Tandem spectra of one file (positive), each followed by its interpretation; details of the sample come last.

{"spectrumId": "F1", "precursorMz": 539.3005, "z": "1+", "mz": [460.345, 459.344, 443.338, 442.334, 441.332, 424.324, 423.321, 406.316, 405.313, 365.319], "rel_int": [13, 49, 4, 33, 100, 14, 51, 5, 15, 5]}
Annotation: C27H48NaO7S+; most likely C27H48O7S as [M+Na]+. No structure assigned. Class: Steroids and steroid derivatives. RT 5.2 min.
Ranked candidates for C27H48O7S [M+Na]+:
  CC(C)C(CCC(C)C1CC(O)C2C3CC(O)C4CC(O)CCC4(C)C3CCC12C)OS(=O)(=O)O: 0.07
  CC(C)C(CCC(C)C1CCC2C3C(O)CC4CC(O)CCC4(C)C3CC(O)C12C)OS(=O)(=O)O (in silico): 0.03
  not listed: 0.90
Fragment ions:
  m/z 405.313 C24H46NaOS+ (C3H2O6 lost)
  m/z 441.332 C27H46NaO3+ (H2O4S lost)
  m/z 459.344 C27H48NaO4+ (SO3 lost)

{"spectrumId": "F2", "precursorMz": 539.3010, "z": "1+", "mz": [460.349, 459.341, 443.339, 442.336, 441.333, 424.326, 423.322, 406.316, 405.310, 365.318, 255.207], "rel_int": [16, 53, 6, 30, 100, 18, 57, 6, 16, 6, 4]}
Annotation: C27H48NaO7S+; most likely C27H48O7S as [M+Na]+. No structure assigned. RT 5.2 min.
Ranked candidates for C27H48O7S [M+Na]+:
  CC(C)C(CCC(C)C1CC(O)C2C3CC(O)C4CC(O)CCC4(C)C3CCC12C)OS(=O)(=O)O: 0.07
  CC(C)C(CCC(C)C1CCC2C3C(O)CC4CC(O)CCC4(C)C3CC(O)C12C)OS(=O)(=O)O (in silico): 0.03
  not listed: 0.90
Fragment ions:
  m/z 441.333 C27H46NaO3+ (H2O4S lost)
  m/z 459.341 C27H48NaO4+ (SO3 lost)

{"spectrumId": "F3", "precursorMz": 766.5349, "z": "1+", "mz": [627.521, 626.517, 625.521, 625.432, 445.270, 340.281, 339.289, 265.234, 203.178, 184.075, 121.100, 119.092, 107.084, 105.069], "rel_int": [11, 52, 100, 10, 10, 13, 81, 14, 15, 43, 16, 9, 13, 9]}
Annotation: Ion formula C43H77NO8P+; adduct and structure open. Class: Glycerophospholipids. RT 6.1 min.
Fragment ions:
  m/z 105.069 C8H9+
  m/z 107.084 C8H11+
  m/z 121.100 C9H13+
  m/z 203.178 C15H23+
  m/z 339.289 C21H39O3+
  m/z 445.270 C23H42O6P+
  m/z 625.521 C41H69O4+ (C2H8NO4P lost)

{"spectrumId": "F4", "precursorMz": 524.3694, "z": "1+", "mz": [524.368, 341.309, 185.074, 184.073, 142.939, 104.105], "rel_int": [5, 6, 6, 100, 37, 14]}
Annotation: Fragments are those of a lysophosphatidylcholine. Mass fits LPC 18:0, C26H54NO7P, as [M+H]+. RT 6.4 min.
Fragment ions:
  m/z 104.105 C5H14NO+
  m/z 184.073 C5H15NO4P+
  m/z 524.368 C26H55NO7P+ (precursor)

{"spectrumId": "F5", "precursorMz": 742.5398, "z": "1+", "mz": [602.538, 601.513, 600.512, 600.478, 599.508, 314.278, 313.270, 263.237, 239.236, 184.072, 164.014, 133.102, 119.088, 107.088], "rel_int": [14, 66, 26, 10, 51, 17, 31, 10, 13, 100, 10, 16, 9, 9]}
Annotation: Ion formula C41H77NO8P+; adduct and structure open. RT 6.8 min.
Fragment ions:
  m/z 133.102 C10H13+
  m/z 184.072 C5H15NO4P+
  m/z 239.236 C16H31O+
  m/z 263.237 C18H31O+
  m/z 599.508 C39H67O4+ (C2H10NO4P lost)
  m/z 600.512 C35H71NO4P+ (C6H6O4 lost)

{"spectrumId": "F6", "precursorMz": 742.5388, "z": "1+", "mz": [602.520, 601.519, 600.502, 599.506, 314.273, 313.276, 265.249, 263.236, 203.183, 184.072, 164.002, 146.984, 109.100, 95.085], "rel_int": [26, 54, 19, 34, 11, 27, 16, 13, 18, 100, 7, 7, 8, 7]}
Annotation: Ion formula C41H77NO8P+; adduct and structure open. Class: Glycerophospholipids. RT 6.8 min.
Fragment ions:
  m/z 95.085 C7H11+
  m/z 109.100 C8H13+
  m/z 146.984 C4H4O4P+
  m/z 184.072 C5H15NO4P+
  m/z 263.236 C18H31O+
  m/z 599.506 C39H67O4+ (C2H10NO4P lost)
  m/z 601.519 C39H69O4+ (C2H8NO4P lost)

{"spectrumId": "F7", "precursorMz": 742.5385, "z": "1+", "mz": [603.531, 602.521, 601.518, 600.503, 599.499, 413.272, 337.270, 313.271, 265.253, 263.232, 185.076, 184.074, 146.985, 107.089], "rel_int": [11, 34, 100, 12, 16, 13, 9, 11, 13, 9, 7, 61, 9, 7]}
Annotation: Ion formula C41H77NO8P+; adduct and structure open. RT 7.1 min.
Fragment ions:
  m/z 146.985 C4H4O4P+
  m/z 265.253 C18H33O+
  m/z 313.271 C19H37O3+
  m/z 337.270 C21H37O3+
  m/z 601.518 C39H69O4+ (C2H8NO4P lost)

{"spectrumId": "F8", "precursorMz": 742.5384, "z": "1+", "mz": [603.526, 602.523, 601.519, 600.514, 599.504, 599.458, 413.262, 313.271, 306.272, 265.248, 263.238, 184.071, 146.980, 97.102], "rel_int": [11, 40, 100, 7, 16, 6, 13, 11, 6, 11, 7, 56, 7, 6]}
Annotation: Ion formula C41H77NO8P+; adduct and structure open. RT 7.1 min.
Fragment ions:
  m/z 97.102 C7H13+
  m/z 184.071 C5H15NO4P+
  m/z 263.238 C18H31O+
  m/z 313.271 C19H37O3+
  m/z 413.262 C19H42O7P+
  m/z 599.504 C39H67O4+ (C2H10NO4P lost)
  m/z 601.519 C39H69O4+ (C2H8NO4P lost)

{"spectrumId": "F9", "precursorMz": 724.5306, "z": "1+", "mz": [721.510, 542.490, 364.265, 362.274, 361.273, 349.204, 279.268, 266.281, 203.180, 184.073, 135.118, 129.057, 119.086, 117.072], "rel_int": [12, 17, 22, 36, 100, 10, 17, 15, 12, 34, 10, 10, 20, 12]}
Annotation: Ion formula C41H75NO7P+; adduct and structure open. RT 7.2 min.
Fragment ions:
  m/z 119.086 C9H11+
  m/z 135.118 C10H15+
  m/z 184.073 C5H15NO4P+
  m/z 203.180 C15H23+
  m/z 266.281 C18H36N+
  m/z 279.268 C19H35O+
  m/z 361.273 C23H37O3+

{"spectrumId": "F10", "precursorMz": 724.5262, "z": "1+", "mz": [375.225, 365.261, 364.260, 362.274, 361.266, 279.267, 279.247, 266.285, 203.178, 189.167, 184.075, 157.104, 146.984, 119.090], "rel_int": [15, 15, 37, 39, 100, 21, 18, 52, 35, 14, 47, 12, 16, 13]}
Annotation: Ion formula C41H75NO7P+; adduct and structure open. RT 7.4 min.
Fragment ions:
  m/z 146.984 C4H4O4P+
  m/z 203.178 C15H23+
  m/z 266.285 C18H36N+
  m/z 279.267 C19H35O+

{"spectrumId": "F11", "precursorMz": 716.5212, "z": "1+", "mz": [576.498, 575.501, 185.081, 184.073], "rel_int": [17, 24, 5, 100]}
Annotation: Ion formula C39H75NO8P+; adduct and structure open. Class: Glycerophospholipids. RT 7.4 min.
Fragment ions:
  m/z 184.073 C5H15NO4P+
  m/z 185.081 C9H13O4+
  m/z 575.501 C37H67O4+ (C2H8NO4P lost)
  m/z 576.498 C36H66NO4+ (C3H9O4P lost)

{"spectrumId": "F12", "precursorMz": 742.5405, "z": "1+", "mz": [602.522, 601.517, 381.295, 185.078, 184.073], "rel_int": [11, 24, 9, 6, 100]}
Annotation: Ion formula C41H77NO8P+; adduct and structure open. RT 7.7 min.
Fragment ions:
  m/z 184.073 C5H15NO4P+
  m/z 601.517 C39H69O4+ (C2H8NO4P lost)

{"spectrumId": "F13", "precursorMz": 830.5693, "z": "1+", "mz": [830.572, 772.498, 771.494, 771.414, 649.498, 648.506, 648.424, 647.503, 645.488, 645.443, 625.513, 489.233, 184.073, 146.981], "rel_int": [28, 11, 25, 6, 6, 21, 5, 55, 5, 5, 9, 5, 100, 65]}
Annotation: Ion formula C46H82NNaO8P+; adduct and structure open. RT 7.8 min.
Fragment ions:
  m/z 146.981 C2H5NaO4P+
  m/z 771.494 C43H73NaO8P+ (C3H9N lost)
  m/z 830.572 C46H82NNaO8P+ (precursor)

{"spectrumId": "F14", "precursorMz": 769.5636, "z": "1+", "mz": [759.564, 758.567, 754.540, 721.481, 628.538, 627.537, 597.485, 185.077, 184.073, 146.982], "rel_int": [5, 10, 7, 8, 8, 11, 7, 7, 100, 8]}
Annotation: Ion formula C41H83KN2O6P+; adduct and structure open. This ion alone may not settle the call. RT 8.2 min.

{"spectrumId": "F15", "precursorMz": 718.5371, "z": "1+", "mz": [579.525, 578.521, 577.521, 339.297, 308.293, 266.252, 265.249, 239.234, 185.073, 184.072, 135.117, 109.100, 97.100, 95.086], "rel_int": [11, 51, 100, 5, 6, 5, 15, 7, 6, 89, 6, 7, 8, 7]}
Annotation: Ion formula C39H77NO8P+; adduct and structure open. RT 8.3 min.
Fragment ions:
  m/z 95.086 C7H11+
  m/z 97.100 C7H13+
  m/z 109.100 C8H13+
  m/z 135.117 C10H15+
  m/z 184.072 C5H15NO4P+
  m/z 308.293 C20H38NO+
  m/z 577.521 C37H69O4+ (C2H8NO4P lost)
  m/z 578.521 C33H73NO4P+ (C6H4O4 lost)

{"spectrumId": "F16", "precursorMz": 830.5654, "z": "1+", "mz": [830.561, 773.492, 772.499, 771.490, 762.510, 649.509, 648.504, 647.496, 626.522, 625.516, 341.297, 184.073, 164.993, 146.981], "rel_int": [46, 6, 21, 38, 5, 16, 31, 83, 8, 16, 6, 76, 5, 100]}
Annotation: [M+Na]+ of PC 38:5, C46H82NO8P. RT 8.5 min.
Fragment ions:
  m/z 146.981 C2H5NaO4P+
  m/z 648.504 C37H72NNaO4P+ (C9H10O4 lost)
  m/z 771.490 C43H73NaO8P+ (C3H9N lost)
  m/z 830.561 C46H82NNaO8P+ (precursor)

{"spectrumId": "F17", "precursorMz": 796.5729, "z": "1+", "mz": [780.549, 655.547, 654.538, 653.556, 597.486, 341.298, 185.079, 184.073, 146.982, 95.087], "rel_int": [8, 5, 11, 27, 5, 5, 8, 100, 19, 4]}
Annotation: Tentative composition C45H83NO8P+. RT 8.7 min.
Fragment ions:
  m/z 184.073 C5H15NO4P+
  m/z 780.549 C44H79NO8P+ (CH4 lost)

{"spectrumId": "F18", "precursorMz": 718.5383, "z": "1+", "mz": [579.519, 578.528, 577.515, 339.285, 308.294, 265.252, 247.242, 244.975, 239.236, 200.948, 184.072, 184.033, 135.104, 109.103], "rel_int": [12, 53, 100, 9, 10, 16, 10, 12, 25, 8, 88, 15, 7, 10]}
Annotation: Ion formula C39H77NO8P+; adduct and structure open. RT 9.0 min.
Fragment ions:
  m/z 109.103 C8H13+
  m/z 184.072 C5H15NO4P+
  m/z 239.236 C16H31O+
  m/z 247.242 C18H31+
  m/z 265.252 C18H33O+
  m/z 308.294 C20H38NO+
  m/z 577.515 C37H69O4+ (C2H8NO4P lost)
  m/z 578.528 C33H73NO4P+ (C6H4O4 lost)

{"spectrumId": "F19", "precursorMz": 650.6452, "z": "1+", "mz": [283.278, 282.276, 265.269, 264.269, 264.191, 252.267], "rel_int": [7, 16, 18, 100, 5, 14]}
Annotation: Fragments are those of a ceramide. Mass fits Cer 18:1;O2/24:0, C42H83NO3, as [M+H]+. RT 9.6 min.
Fragment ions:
  m/z 252.267 C17H34N+
  m/z 264.269 C18H34N+
  m/z 282.276 C18H36NO+

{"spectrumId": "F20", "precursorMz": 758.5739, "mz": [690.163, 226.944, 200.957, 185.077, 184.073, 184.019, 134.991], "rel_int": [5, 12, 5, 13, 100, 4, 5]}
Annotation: Unassigned. RT 10.3 min.

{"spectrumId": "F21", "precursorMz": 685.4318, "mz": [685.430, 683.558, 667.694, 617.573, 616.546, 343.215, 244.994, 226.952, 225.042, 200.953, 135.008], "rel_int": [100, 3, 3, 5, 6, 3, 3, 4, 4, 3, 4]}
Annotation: Not annotated. RT 10.6 min.

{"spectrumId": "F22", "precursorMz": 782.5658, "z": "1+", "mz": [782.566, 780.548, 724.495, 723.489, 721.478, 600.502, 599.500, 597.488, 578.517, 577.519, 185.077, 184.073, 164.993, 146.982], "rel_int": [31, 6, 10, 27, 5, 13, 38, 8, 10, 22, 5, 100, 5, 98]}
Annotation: Ion formula C42H82NNaO8P+; adduct and structure open. RT 12.3 min.
Fragment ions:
  m/z 146.982 C2H5NaO4P+
  m/z 164.993 C2H7NaO5P+
  m/z 578.517 C36H68NO4+
  m/z 723.489 C39H73NaO8P+ (C3H9N lost)
  m/z 782.566 C42H82NNaO8P+ (precursor)

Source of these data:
Source given for the study: animalia
Mass spectrometer: maXis
Preparation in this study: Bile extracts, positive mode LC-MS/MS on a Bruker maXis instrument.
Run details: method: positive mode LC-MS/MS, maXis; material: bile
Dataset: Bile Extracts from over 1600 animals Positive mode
